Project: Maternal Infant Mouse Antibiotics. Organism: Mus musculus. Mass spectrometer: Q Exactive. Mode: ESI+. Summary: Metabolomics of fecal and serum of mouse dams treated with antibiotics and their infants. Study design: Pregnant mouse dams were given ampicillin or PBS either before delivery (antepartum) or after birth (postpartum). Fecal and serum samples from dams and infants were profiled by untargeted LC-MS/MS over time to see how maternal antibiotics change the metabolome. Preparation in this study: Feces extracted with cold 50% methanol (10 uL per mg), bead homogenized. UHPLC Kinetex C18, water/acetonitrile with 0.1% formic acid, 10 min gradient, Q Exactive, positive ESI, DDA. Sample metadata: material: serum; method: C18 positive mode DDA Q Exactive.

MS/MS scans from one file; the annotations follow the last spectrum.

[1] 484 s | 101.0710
56.050	34
58.053	75
58.066	129	C3H8N+
59.061	999	C2H7N2+
60.045	77	C2H6NO+
60.064	23
72.069	73
72.081	24
74.097	36
83.069	24
84.081	60
101.071	71	C4H9N2O+ precursor
[2] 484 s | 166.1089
59.061	41	C2H7N2+
67.029	33
83.024	107
83.061	57	C4H7N2+
107.060	33
109.076	53	C6H9N2+
122.071	58	C6H8N3+
124.087	421	C6H10N3+
125.082	999	C5H9N4+
126.086	31
148.087	59
149.082	80	C7H9N4+
150.103	83
166.109	142	C7H12N5+ precursor
[3] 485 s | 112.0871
56.050	47	C3H6N+
58.053	39
58.066	71	C3H8N+
68.050	74	C4H6N+
69.045	264	C3H5N2+
70.065	212	C4H8N+
71.061	234	C3H7N2+
85.076	69	C4H9N2+
88.004	37
89.002	49
95.060	101	C5H7N2+
96.081	95
110.071	51
112.087	999	C5H10N3+ precursor
[4] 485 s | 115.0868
56.050	358	C3H6N+
59.061	185	C2H7N2+
67.029	119	C3H3N2+
70.065	333	C4H8N+
71.061	115	C3H7N2+
72.056	168
72.081	467	C4H10N+
73.076	999	C3H9N2+
74.060	143	C3H8NO+
74.097	681
97.076	674	C5H9N2+
98.071	153
98.097	330
115.087	165	C5H11N2O+ precursor
[5] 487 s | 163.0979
54.034	436	C3H4N+
59.061	338	C2H7N2+
81.045	514	C4H5N2+
82.053	999
83.024	151
83.061	714	C4H7N2+
105.034	189
107.061	216	C6H7N2+
122.071	476	C6H8N3+
123.079	839	C6H9N3+•
124.087	699	C6H10N3+
140.082	146
148.087	168
163.098	677	C8H11N4+ precursor
[6] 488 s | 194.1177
58.066	172	C3H8N+
60.045	116	C2H6NO+
89.060	161
93.070	136	C7H9+
107.086	88	C8H11+
109.101	28	C8H13+
133.086	39
135.044	484	C8H7O2+
135.117	664	C10H15+
136.047	35
136.087	26
136.120	72
152.144	89
194.118	999	C11H16NO2+ precursor
[7] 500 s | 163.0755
55.935	56
83.061	46
92.952	84
93.960	72
100.024	113
105.034	999	C7H5O+
106.037	110
109.954	53
116.071	248
116.952	99
117.960	91
118.968	108
119.975	79
163.076	282	C10H11O2+ precursor
[8] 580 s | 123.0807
55.935	172
64.928	65
70.013	67
79.018	542	C5H3O+
79.055	276	C6H7+
88.023	119
89.060	117
95.086	74	C7H11+
96.045	137
100.024	67
105.034	60
105.954	64
106.008	53
123.081	999	C8H11O+ precursor
[9] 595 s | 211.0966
60.081	23
105.034	602	C7H5O+
106.037	37
147.969	34
149.060	999	C9H9O2+
150.063	103
151.039	23
192.102	23
193.930	51

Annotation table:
1 (101.0710): The ion is C4H9N2O+.
2 (166.1089): The ion is C7H12N5+. (p = 1.00)
3 (112.0871): The ion is C5H10N3+.
4 (115.0868): C5H11N2O+; most likely C5H10N2O as [M+H]+. No structure assigned.
5 (163.0979): The ion is C8H11N4+.
6 (194.1177): Ion formula probably C11H16NO2+. (p = 0.80).
Ranked candidates: (3-carboxyphenyl)methyl-trimethylazanium, C[N+](C)(C)Cc1cccc(C(=O)O)c1 as [M]+ 30%; (4-carboxyphenyl)methyl-trimethylazanium, C[N+](C)(C)Cc1ccc(C(=O)O)cc1 as [M]+ 17%; 1,3-Benzodioxolylbutanamine, CCC(N)Cc1ccc2c(c1)OCO2 as [M+H]+ 7%; not listed 46%
7 (163.0755): The ion is C10H11O2+. (p = 0.97).
Ranked candidates for C10H10O2 [M+H]+: Benzoylacetone, CC(=O)CC(=O)c1ccccc1 21%; Allyl benzoate, C=CCOC(=O)c1ccccc1 18%; not listed 61%
8 (123.0807): C8H11O+; most likely C8H10O as [M+H]+. No structure assigned. (p = 0.98)
9 (211.0966): The ion is C11H15O4+. This ion alone may not settle the call.
